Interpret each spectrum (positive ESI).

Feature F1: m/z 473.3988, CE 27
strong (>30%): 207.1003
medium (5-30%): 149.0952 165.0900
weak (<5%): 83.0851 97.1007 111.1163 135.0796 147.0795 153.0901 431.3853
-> Neutral formula C31H52O3 ([M+H]+); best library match alpha-TOCHOPHERYL ACETATE, SMILES CC(=O)Oc1c(C)c(C)c2c(c1C)CCC(C)(CCCC(C)CCCC(C)CCCC(C)C)O2. Chain isomers are possible. tR 896 s.

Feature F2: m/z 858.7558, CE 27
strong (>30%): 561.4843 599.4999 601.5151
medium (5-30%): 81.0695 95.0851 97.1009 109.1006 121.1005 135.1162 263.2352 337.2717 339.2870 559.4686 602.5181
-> Level 3: TG 51:4 | C54H96O6 | [M+NH4]+. tR 896 s.

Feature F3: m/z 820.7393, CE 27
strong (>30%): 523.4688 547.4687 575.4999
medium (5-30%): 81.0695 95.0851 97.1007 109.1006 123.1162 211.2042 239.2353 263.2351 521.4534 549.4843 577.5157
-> [M+NH4]+ of TG 48:2, C51H94O6 (rule-based lipid annotation). tR 897 s.

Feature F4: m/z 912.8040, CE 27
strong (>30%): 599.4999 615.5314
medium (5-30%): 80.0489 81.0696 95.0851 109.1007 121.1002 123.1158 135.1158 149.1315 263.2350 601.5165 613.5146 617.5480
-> Level 3: TG 55:5 | C58H102O6 | [M+NH4]+. tR 899 s.

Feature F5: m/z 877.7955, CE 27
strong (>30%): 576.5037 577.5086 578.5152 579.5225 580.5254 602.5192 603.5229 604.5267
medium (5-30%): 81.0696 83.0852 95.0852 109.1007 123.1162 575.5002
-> The ion is C54H105N2O6+. This ion alone may not settle the call. Confidence 0.93. tR 901 s.

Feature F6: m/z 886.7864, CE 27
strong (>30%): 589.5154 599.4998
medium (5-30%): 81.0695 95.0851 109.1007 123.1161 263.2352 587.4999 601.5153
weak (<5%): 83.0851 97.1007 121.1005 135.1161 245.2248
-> Level 3: TG 53:4 | C56H100O6 | [M+NH4]+. tR 901 s.

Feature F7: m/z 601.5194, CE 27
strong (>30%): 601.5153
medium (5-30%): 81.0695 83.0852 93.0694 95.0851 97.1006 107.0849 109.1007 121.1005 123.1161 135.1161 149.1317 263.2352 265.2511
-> Likely formula C39H70O5 ([M+H-H2O]+, ion C39H69O4+). Confidence 0.93. tR 902 s.

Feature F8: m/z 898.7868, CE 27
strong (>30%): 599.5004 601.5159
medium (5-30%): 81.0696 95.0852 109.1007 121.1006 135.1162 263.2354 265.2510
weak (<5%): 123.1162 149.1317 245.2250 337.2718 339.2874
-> Level 3: TG 54:5 | C57H100O6 | [M+NH4]+. tR 902 s.

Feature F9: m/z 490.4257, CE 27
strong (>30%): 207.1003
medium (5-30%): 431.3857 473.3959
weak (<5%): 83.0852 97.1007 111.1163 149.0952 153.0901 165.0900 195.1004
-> Formula C31H52O3, ion [M+NH4]+. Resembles alpha-TOCHOPHERYL ACETATE (CC(=O)Oc1c(C)c(C)c2c(c1C)CCC(C)(CCCC(C)CCCC(C)CCCC(C)C)O2) but not peak for peak; possibly an isomer. The spectrum does not place double bonds or branches. tR 902 s.

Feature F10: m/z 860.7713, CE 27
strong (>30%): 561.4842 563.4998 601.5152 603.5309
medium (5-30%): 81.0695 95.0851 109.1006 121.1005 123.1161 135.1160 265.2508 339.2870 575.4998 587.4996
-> Level 3: TG 51:3 | C54H98O6 | [M+NH4]+. Sum composition; the individual chains are not resolved. tR 902 s.

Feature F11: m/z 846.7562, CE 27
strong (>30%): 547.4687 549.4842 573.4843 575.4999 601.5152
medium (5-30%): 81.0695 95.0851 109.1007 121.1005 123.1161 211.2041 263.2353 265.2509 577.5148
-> triacylglycerol; TG 50:3; C53H96O6; [M+NH4]+. tR 903 s.

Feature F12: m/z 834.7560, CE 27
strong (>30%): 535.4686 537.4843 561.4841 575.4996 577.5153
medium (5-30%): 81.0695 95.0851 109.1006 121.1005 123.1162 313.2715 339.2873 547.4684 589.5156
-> [M+NH4]+ of TG 49:2, C52H96O6 (rule-based lipid annotation). tR 903 s.

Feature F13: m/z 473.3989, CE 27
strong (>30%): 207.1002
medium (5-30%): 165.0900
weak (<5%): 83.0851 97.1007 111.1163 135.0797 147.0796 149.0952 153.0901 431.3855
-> alpha-TOCHOPHERYL ACETATE, C31H52O3, [M+H]+, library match (level 2). SMILES CC(=O)Oc1c(C)c(C)c2c(c1C)CCC(C)(CCCC(C)CCCC(C)CCCC(C)C)O2 Chain isomers are possible. tR 903 s.

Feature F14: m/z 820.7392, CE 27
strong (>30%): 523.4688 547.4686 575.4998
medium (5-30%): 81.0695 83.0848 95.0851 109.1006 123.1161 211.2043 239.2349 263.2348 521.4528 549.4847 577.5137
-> [M+NH4]+ of TG 48:2, C51H94O6 (rule-based lipid annotation). tR 904 s.

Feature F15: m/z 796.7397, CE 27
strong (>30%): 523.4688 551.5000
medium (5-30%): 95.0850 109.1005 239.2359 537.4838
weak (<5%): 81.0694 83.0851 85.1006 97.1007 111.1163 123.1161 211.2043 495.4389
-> Lipid: TG 46:0 (C49H94O6, [M+NH4]+). tR 905 s.

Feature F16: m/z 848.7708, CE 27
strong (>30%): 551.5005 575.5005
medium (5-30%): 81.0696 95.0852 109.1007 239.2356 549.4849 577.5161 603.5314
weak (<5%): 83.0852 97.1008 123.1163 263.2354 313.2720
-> triacylglycerol; TG 50:2; C53H98O6; [M+NH4]+. tR 905 s.

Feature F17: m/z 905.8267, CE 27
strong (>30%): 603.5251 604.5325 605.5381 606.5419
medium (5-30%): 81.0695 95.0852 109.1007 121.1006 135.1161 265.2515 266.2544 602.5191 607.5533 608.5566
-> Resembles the [M+NH4]+ spectrum of TG 54:2 (m/z 904.8328); the precursor differs by +N -CH. Likely C56H105NO6, observed as [M+NH4]+. The formula is firmer than the structure. tR 906 s.

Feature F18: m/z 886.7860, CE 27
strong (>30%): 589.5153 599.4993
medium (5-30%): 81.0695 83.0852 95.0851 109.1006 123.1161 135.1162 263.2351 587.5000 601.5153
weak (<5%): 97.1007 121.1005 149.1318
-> triacylglycerol; TG 53:4; C56H100O6; [M+NH4]+. tR 907 s.

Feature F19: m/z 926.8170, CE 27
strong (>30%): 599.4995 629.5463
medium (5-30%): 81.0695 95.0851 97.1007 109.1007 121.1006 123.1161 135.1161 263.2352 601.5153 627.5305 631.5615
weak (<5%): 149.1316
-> Lipid: TG 56:5 (C59H104O6, [M+NH4]+). tR 907 s.

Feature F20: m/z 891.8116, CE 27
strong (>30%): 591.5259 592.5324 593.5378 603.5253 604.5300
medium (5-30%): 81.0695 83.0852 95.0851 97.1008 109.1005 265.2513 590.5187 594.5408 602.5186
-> Formula C55H103NO6 ([M+NH4]+), rings plus double bonds: 5. No structure assigned. tR 908 s.

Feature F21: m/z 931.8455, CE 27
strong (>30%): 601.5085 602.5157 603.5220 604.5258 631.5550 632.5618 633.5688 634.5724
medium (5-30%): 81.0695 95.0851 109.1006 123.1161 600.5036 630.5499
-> The ion is C58H111N2O6+. This ion alone may not settle the call. Confidence 0.98. tR 908 s.

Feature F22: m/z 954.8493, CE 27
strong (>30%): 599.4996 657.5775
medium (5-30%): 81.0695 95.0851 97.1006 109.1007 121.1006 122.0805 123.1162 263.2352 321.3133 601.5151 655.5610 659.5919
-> [M+NH4]+ of TG 58:5, C61H108O6 (rule-based lipid annotation). tR 908 s.

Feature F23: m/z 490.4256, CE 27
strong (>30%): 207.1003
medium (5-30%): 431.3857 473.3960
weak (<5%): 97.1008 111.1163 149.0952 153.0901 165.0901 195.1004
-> [M+NH4]+ of C31H52O3. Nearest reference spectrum alpha-TOCHOPHERYL ACETATE, CC(=O)Oc1c(C)c(C)c2c(c1C)CCC(C)(CCCC(C)CCCC(C)CCCC(C)C)O2; the fit is partial, so an isomer is as likely. The spectrum does not place double bonds or branches. tR 909 s.

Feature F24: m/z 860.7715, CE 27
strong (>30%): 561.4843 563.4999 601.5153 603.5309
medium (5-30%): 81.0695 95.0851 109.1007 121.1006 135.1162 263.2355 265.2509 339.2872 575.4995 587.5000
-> Level 3: TG 51:3 | C54H98O6 | [M+NH4]+. tR 909 s.

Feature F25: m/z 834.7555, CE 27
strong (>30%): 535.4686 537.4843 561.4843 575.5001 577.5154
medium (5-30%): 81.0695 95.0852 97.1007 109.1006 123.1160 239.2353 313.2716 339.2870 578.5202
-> triacylglycerol; TG 49:2; C52H96O6; [M+NH4]+. tR 910 s.

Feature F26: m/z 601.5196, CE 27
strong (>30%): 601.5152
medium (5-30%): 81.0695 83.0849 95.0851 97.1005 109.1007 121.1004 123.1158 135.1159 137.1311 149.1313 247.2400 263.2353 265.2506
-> Likely formula C39H70O5 ([M+H-H2O]+, ion C39H69O4+). Confidence 0.92. tR 910 s.

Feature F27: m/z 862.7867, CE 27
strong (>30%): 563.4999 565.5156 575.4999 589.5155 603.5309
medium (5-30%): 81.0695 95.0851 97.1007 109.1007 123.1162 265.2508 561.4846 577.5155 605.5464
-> Level 3: TG 51:2 | C54H100O6 | [M+NH4]+. tR 910 s.

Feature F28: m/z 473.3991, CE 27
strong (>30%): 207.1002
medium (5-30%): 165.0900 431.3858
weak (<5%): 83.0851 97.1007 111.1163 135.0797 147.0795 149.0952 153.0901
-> [M+H]+, C31H52O3, CC(CCCC(C)C)CCCC(C)CCCC1(C)CCc2c(C)c(OC(C)=O)c(C)c(C)c2O1, alpha-TOCHOPHERYL ACETATE [level 2] Chain isomers are possible. tR 911 s.

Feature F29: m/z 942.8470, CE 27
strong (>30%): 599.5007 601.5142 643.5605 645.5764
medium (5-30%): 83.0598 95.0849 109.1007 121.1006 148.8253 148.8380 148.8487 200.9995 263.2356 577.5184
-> triacylglycerol; TG 57:4; C60H108O6; [M+NH4]+. tR 912 s.

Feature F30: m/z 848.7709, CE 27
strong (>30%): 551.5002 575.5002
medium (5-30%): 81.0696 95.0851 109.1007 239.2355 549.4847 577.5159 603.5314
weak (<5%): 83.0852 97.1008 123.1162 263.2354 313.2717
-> triacylglycerol; TG 50:2; C53H98O6; [M+NH4]+. tR 913 s.

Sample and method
Sample origin: Helicoverpa armigera
MS platform: Thermo Fusion Tribrid Orbitrap
Medium: artificial diet
Treatment: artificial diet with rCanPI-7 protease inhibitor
Material: whole larvae
Method: positive mode
Time: mid response (12-24 h)
This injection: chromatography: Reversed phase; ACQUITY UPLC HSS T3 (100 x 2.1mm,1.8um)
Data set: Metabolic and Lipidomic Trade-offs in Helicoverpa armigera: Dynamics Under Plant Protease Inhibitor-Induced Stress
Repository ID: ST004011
